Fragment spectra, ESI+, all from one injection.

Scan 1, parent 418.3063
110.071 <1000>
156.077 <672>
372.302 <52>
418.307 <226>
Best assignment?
C24H40N3O3+; most likely C24H39N3O3 as [M+H]+. No structure assigned. Likely class: Carboxylic acids and derivatives. Retention 342 s.
Peak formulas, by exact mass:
  110.071 = C5H8N3+
  156.077 = C6H10N3O2+
  372.302 = C23H38N3O+ (CH2O2 lost)
  418.307 = C24H40N3O3+ (precursor)

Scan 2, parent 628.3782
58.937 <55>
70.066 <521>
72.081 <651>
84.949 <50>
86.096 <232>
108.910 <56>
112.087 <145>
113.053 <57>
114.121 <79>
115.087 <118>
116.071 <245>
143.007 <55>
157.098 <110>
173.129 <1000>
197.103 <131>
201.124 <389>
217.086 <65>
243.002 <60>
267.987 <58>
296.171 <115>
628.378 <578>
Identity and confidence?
Ion formula C27H50N9O8+; adduct and structure open. Retention 112 s.
Peak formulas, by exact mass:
  70.066 = C4H8N+
  72.081 = C4H10N+
  86.096 = C5H12N+
  112.087 = C5H10N3+
  115.087 = C5H11N2O+
  116.071 = C5H10NO2+
  157.098 = C7H13N2O2+
  173.129 = C8H17N2O2+
  197.103 = C8H13N4O2+
  201.124 = C9H17N2O3+
  217.086 = C13H13O3+
  296.171 = C12H26NO7+
  628.378 = C27H50N9O8+ (precursor)

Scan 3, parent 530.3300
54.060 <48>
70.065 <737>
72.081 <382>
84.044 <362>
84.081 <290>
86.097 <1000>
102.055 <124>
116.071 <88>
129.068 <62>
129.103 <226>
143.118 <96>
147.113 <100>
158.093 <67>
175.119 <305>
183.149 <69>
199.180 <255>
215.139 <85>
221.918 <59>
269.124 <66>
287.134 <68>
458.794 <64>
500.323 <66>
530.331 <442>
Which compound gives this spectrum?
C23H44N7O7+; most likely C23H43N7O7 as [M+H]+. No structure assigned. Likely class: Polypeptides. Retention 41 s.
Peak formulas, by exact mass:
  70.065 = C4H8N+
  72.081 = C4H10N+
  84.044 = C4H6NO+
  84.081 = C5H10N+
  86.097 = C5H12N+
  102.055 = C4H8NO2+
  116.071 = C5H10NO2+
  129.103 = C6H13N2O+
  143.118 = C7H15N2O+
  147.113 = C6H15N2O2+
  158.093 = C6H12N3O2+
  175.119 = C6H15N4O2+
  183.149 = C10H19N2O+
  199.180 = C11H23N2O+
  215.139 = C10H19N2O3+
  269.124 = C11H17N4O4+
  530.331 = C23H44N7O7+ (precursor)

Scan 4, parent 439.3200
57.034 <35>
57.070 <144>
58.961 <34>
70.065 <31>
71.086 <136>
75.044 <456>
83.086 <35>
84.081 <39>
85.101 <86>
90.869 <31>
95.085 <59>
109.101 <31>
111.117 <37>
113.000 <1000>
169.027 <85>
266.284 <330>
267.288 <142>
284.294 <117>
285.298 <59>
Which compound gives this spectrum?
C22H48O6P+; most likely C22H47O6P as [M+H]+. No structure assigned. Likely class: Glycerophospholipids. Retention 376 s.
Peak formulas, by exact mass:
  57.070 = C4H9+
  71.086 = C5H11+
  75.044 = C3H7O2+
  85.101 = C6H13+
  95.085 = C7H11+
  113.000 = CH6O4P+
  169.027 = C4H10O5P+
Structure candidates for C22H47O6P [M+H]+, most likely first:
  mLPA(O-18:0), CCCCCCCCCCCCCCCCCCOCC(O)COP(=O)(O)OC 58%
  none of these 42%

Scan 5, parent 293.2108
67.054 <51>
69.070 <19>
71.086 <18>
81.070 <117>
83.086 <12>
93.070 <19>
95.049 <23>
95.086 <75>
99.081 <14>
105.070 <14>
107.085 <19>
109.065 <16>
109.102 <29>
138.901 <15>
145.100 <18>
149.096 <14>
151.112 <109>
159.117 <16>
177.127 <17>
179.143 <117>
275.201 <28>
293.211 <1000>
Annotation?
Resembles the [M+H-H2O]+ spectrum of FA 18:3;O (m/z 277.2162); the precursor differs by +O. That gives C18H29O3+. Treat the relationship as a lead only. Retention 350 s.
Peak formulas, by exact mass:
  67.054 = C5H7+
  69.070 = C5H9+
  71.086 = C5H11+
  81.070 = C6H9+
  83.086 = C6H11+
  93.070 = C7H9+
  95.049 = C6H7O+ (C12H22O2 lost)
  95.086 = C7H11+ (C11H18O3 lost)
  99.081 = C6H11O+ (C12H18O2 lost)
  105.070 = C8H9+ (C10H20O3 lost)
  107.085 = C8H11+ (C10H18O3 lost)
  109.065 = C7H9O+ (C11H20O2 lost)
  109.102 = C8H13+ (C10H16O3 lost)
  149.096 = C10H13O+ (C8H16O2 lost)
  151.112 = C10H15O+ (C8H14O2 lost)
  159.117 = C12H15+ (C6H14O3 lost)
  177.127 = C12H17O+ (C6H12O2 lost)
  179.143 = C12H19O+ (C6H10O2 lost)
  275.201 = C18H27O2+ (H2O lost)
  293.211 = C18H29O3+ (precursor)

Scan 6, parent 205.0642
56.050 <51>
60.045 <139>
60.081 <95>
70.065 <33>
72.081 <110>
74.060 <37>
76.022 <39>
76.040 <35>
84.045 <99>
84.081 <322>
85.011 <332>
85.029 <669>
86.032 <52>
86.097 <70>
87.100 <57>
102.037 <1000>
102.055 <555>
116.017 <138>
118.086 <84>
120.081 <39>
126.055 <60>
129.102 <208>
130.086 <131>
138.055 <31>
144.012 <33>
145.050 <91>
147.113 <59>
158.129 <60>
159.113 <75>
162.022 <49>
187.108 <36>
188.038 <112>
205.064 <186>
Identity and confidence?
Ion formula C7H13N2O3S+; adduct and structure open. Likely class: Carboxylic acids and derivatives. Retention 22 s.
Peak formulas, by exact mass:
  56.050 = C3H6N+ (C4H7NO3S lost)
  60.045 = C2H6NO+ (C5H7NO2S lost)
  60.081 = C3H10N+ (C4H3NO3S lost)
  72.081 = C4H10N+ (C3H3NO3S lost)
  84.045 = C4H6NO+ (C3H7NO2S lost)
  84.081 = C5H10N+ (C2H3NO3S lost)
  85.011 = C4H5S+ (C3H8N2O3 lost)
  85.029 = C4H5O2+ (C3H8N2OS lost)
  86.097 = C5H12N+ (C2HNO3S lost)
  102.037 = C4H8NS+ (C3H5NO3 lost)
  102.055 = C4H8NO2+ (C3H5NOS lost)
  116.017 = C4H6NOS+ (C3H7NO2 lost)
  118.086 = C5H12NO2+ (C2HNOS lost)
  126.055 = C6H8NO2+ (CH5NOS lost)
  129.102 = C6H13N2O+ (CO2S lost)
  130.086 = C6H12NO2+ (CHNOS lost)
  162.022 = C5H8NO3S+ (C2H5N lost)
  188.038 = C7H10NO3S+ (NH3 lost)
  205.064 = C7H13N2O3S+ (precursor)
Structure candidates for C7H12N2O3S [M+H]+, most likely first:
  2-[(2-methyl-1,3-thiazolidine-4-carbonyl)amino]acetic acid, CC1NC(C(=O)NCC(=O)O)CS1 8%
  C=CSCC(N)C(=O)NCC(=O)O (in silico) 4%
  none of these 88%

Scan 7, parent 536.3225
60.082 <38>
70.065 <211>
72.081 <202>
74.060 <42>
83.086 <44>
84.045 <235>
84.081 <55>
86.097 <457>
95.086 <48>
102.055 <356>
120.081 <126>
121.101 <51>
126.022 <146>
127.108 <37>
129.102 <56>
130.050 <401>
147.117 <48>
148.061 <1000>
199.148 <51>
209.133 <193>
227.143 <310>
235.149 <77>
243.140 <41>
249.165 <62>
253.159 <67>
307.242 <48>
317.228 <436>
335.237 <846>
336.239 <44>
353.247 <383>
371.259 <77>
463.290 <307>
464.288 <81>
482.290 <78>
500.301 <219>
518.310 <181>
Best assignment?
Ion C29H46NO8+; neutral C29H45NO8, RDBE 8; structure open. Retention 246 s.
Peak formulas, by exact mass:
  70.065 = C4H8N+
  72.081 = C4H10N+
  74.060 = C3H8NO+
  83.086 = C6H11+
  84.045 = C4H6NO+
  84.081 = C5H10N+
  86.097 = C5H12N+
  95.086 = C7H11+
  102.055 = C4H8NO2+
  120.081 = C8H10N+
  121.101 = C9H13+
  130.050 = C5H8NO3+
  147.117 = C11H15+
  148.061 = C5H10NO4+
  199.148 = C15H19+
  209.133 = C16H17+
  227.143 = C16H19O+
  235.149 = C18H19+
  253.159 = C18H21O+
  307.242 = C23H31+
  353.247 = C24H33O2+ (C5H13NO6 lost)
  371.259 = C24H35O3+ (C5H11NO5 lost)
  482.290 = C29H40NO5+ (3 H2O lost)
  500.301 = C29H42NO6+ (2 H2O lost)
  518.310 = C29H44NO7+ (H2O lost)

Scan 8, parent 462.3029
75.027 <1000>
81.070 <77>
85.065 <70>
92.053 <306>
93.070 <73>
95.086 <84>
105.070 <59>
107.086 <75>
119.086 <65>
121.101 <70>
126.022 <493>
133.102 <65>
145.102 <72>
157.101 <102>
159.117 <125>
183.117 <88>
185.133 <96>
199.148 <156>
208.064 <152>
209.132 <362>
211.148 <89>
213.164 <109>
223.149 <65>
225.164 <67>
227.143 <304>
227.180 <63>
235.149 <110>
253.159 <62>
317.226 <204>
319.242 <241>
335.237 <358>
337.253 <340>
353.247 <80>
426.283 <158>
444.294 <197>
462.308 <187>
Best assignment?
Tentative composition C27H44NO3S+. This ion alone may not settle the call. Retention 287 s.
Peak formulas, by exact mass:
  75.027 = C3H7S+
  81.070 = C6H9+
  85.065 = C5H9O+
  92.053 = C3H10NS+
  93.070 = C7H9+
  95.086 = C7H11+
  105.070 = C8H9+
  107.086 = C8H11+
  119.086 = C9H11+
  121.101 = C9H13+
  126.022 = C2H8NO3S+
  133.102 = C10H13+
  145.102 = C11H13+
  157.101 = C12H13+
  159.117 = C12H15+
  183.117 = C14H15+
  185.133 = C14H17+
  199.148 = C15H19+
  209.132 = C16H17+
  211.148 = C16H19+
  213.164 = C16H21+
  223.149 = C17H19+
  225.164 = C17H21+
  227.143 = C16H19O+
  227.180 = C17H23+
  235.149 = C18H19+
  253.159 = C18H21O+
  317.226 = C24H29+ (C3H15NO3S lost)
  319.242 = C24H31+ (C3H13NO3S lost)
  335.237 = C24H31O+ (C3H13NO2S lost)
  337.253 = C24H33O+ (C3H11NO2S lost)
  353.247 = C24H33O2+ (C3H11NOS lost)
  426.283 = C27H40NOS+ (2 H2O lost)
  444.294 = C27H42NO2S+ (H2O lost)
  462.308 = C27H44NO3S+ (precursor)

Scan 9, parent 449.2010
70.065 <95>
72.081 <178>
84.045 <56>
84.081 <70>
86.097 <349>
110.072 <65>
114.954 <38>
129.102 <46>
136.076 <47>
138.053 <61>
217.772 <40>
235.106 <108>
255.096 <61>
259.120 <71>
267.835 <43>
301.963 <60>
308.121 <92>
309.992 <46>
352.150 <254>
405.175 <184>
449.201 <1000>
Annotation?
C19H30N4NaO7+; most likely C19H30N4O7 as [M+Na]+. No structure assigned. Retention 93 s.
Peak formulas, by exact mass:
  70.065 = C4H8N+
  72.081 = C4H10N+
  84.045 = C4H6NO+
  84.081 = C5H10N+
  86.097 = C5H12N+
  110.072 = C5H8N3+
  129.102 = C6H13N2O+
  136.076 = C8H10NO+
  138.053 = C5H9NNaO2+
  235.106 = C10H16N2NaO3+
  255.096 = C9H16N2NaO5+ (C10H14N2O2 lost)
  308.121 = C12H19N3NaO5+ (C7H11NO2 lost)
  405.175 = C17H26N4NaO6+ (C2H4O lost)
  449.201 = C19H30N4NaO7+ (precursor)

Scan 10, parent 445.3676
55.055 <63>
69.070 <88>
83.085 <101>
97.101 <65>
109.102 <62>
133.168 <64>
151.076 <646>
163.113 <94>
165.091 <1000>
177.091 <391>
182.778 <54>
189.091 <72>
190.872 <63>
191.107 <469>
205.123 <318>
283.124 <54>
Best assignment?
Tentative composition C29H49O3+. Likely class: Prenol lipids. Retention 492 s.
Peak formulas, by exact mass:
  55.055 = C4H7+
  69.070 = C5H9+
  83.085 = C6H11+
  97.101 = C7H13+
  109.102 = C8H13+
  151.076 = C9H11O2+
  163.113 = C11H15O+
  165.091 = C10H13O2+
  177.091 = C11H13O2+
  189.091 = C12H13O2+
  191.107 = C12H15O2+
  205.123 = C13H17O2+

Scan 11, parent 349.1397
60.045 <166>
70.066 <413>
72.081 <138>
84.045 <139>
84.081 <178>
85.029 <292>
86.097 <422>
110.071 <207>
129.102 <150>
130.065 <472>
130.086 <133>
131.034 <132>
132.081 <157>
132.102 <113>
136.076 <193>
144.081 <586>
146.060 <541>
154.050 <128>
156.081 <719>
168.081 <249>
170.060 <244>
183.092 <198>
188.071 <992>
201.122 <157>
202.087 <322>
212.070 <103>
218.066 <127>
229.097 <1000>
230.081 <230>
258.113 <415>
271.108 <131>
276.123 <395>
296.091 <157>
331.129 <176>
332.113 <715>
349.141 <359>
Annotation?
Ion formula C17H21N2O6+; adduct and structure open. Retention 44 s.
Peak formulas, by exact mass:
  60.045 = C2H6NO+
  70.066 = C4H8N+
  72.081 = C4H10N+
  84.045 = C4H6NO+
  84.081 = C5H10N+
  85.029 = C4H5O2+
  86.097 = C5H12N+
  129.102 = C6H13N2O+
  130.065 = C9H8N+
  130.086 = C6H12NO2+
  131.034 = C5H7O4+
  132.081 = C9H10N+
  132.102 = C6H14NO2+
  136.076 = C8H10NO+
  144.081 = C10H10N+
  146.060 = C9H8NO+
  154.050 = C7H8NO3+ (C10H13NO3 lost)
  156.081 = C11H10N+ (C6H11NO6 lost)
  168.081 = C12H10N+ (C5H11NO6 lost)
  170.060 = C11H8NO+ (C6H13NO5 lost)
  183.092 = C12H11N2+ (C5H10O6 lost)
  188.071 = C11H10NO2+ (C6H11NO4 lost)
  202.087 = C12H12NO2+ (C5H9NO4 lost)
  212.070 = C13H10NO2+ (C4H11NO4 lost)
  218.066 = C8H12NO6+ (C9H9N lost)
  229.097 = C13H13N2O2+ (C4H8O4 lost)
  230.081 = C13H12NO3+ (C4H9NO3 lost)
  258.113 = C15H16NO3+ (C2H5NO3 lost)
  271.108 = C15H15N2O3+ (C2H6O3 lost)
  276.123 = C15H18NO4+ (C2H3NO2 lost)
  296.091 = C17H14NO4+ (2 H2O + NH3 lost)
  331.129 = C17H19N2O5+ (H2O lost)
  332.113 = C17H18NO6+ (NH3 lost)
  349.141 = C17H21N2O6+ (precursor)

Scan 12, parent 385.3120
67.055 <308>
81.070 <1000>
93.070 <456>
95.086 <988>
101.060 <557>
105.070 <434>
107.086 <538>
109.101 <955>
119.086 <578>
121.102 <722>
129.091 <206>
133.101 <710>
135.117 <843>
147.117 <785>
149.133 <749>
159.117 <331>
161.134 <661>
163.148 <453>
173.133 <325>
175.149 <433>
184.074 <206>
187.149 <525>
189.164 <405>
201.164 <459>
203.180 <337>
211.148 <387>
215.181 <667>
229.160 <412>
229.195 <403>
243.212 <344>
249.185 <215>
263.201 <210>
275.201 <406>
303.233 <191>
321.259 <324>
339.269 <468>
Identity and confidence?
Ion formula C26H41O2+; adduct and structure open. Likely class: Steroids and steroid derivatives. Retention 425 s.
Peak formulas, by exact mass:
  67.055 = C5H7+
  81.070 = C6H9+
  93.070 = C7H9+
  95.086 = C7H11+
  101.060 = C5H9O2+
  105.070 = C8H9+
  107.086 = C8H11+
  109.101 = C8H13+
  119.086 = C9H11+
  121.102 = C9H13+
  129.091 = C7H13O2+
  133.101 = C10H13+
  135.117 = C10H15+
  147.117 = C11H15+
  149.133 = C11H17+
  159.117 = C12H15+
  161.134 = C12H17+
  163.148 = C12H19+
  173.133 = C13H17+
  175.149 = C13H19+
  187.149 = C14H19+ (C12H22O2 lost)
  189.164 = C14H21+ (C12H20O2 lost)
  201.164 = C15H21+ (C11H20O2 lost)
  203.180 = C15H23+ (C11H18O2 lost)
  211.148 = C16H19+ (C10H22O2 lost)
  215.181 = C16H23+ (C10H18O2 lost)
  229.160 = C16H21O+ (C10H20O lost)
  229.195 = C17H25+ (C9H16O2 lost)
  243.212 = C18H27+ (C8H14O2 lost)
  249.185 = C16H25O2+ (C10H16 lost)
  263.201 = C17H27O2+ (C9H14 lost)
  275.201 = C18H27O2+ (C8H14 lost)
  303.233 = C20H31O2+ (C6H10 lost)
  321.259 = C24H33+ (C2H8O2 lost)
  339.269 = C24H35O+ (C2H6O lost)

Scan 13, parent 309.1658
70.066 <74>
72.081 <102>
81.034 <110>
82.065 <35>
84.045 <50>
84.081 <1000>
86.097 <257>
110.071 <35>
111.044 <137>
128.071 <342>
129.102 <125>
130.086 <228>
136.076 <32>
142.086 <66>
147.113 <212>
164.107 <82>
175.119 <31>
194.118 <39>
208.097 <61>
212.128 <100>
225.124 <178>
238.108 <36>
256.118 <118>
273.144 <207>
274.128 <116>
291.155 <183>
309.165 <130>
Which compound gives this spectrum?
C12H25N2O7+; most likely C12H24N2O7 as [M+H]+. No structure assigned. Likely class: Carboxylic acids and derivatives. Retention 14 s.
Peak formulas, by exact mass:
  70.066 = C4H8N+
  72.081 = C4H10N+
  81.034 = C5H5O+
  84.045 = C4H6NO+
  84.081 = C5H10N+
  86.097 = C5H12N+
  111.044 = C6H7O2+ (C6H18N2O5 lost)
  128.071 = C6H10NO2+ (C6H15NO5 lost)
  129.102 = C6H13N2O+ (C6H12O6 lost)
  130.086 = C6H12NO2+ (C6H13NO5 lost)
  142.086 = C7H12NO2+ (C5H13NO5 lost)
  147.113 = C6H15N2O2+ (C6H10O5 lost)
  164.107 = C10H14NO+ (C2H11NO6 lost)
  208.097 = C11H14NO3+ (CH11NO4 lost)
  212.128 = C11H18NO3+ (CH7NO4 lost)
  225.124 = C11H17N2O3+ (CH8O4 lost)
  256.118 = C12H18NO5+ (2 H2O + NH3 lost)
  273.144 = C12H21N2O5+ (2 H2O lost)
  291.155 = C12H23N2O6+ (H2O lost)
  309.165 = C12H25N2O7+ (precursor)
Structure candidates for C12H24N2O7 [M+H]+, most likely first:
  fructosyl-lysine, NC(CCCCNCC(=O)C(O)C(O)C(O)CO)C(=O)O 23%
  NCCCCC(NCC(=O)C(O)C(O)C(O)CO)C(=O)O 11%
  NCCCCC(NCC1(O)OC(CO)C(O)C1O)C(=O)O 4%
  NCCCCC(NCC1(O)OCC(O)C(O)C1O)C(=O)O 4%
  none of these 58%

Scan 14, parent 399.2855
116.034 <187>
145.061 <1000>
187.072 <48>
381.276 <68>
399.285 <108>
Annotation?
Ion formula C21H39N2O5+; adduct and structure open. Likely class: Carboxylic acids and derivatives. Retention 359 s.
Peak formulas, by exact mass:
  116.034 = C4H6NO3+
  145.061 = C5H9N2O3+
  187.072 = C7H11N2O4+
  381.276 = C21H37N2O4+ (H2O lost)
  399.285 = C21H39N2O5+ (precursor)

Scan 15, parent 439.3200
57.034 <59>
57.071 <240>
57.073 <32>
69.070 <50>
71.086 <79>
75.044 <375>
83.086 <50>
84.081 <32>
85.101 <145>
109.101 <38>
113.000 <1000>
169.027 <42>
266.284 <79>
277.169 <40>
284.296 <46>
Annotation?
C22H48O6P+; most likely C22H47O6P as [M+H]+. No structure assigned. Retention 409 s.
Peak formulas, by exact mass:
  57.034 = C3H5O+
  57.071 = C4H9+
  69.070 = C5H9+
  71.086 = C5H11+
  75.044 = C3H7O2+
  83.086 = C6H11+
  85.101 = C6H13+
  113.000 = CH6O4P+
  169.027 = C4H10O5P+
Structure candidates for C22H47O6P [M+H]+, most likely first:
  mLPA(O-18:0), CCCCCCCCCCCCCCCCCCOCC(O)COP(=O)(O)OC 60%
  none of these 40%

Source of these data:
Organism: Mus musculus
Mass spectrometer: Q Exactive
Extract: methanol-water (1:1)
Method: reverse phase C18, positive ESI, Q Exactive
Material: caecum
Study: ABX 3D Mouse Plates 1-16
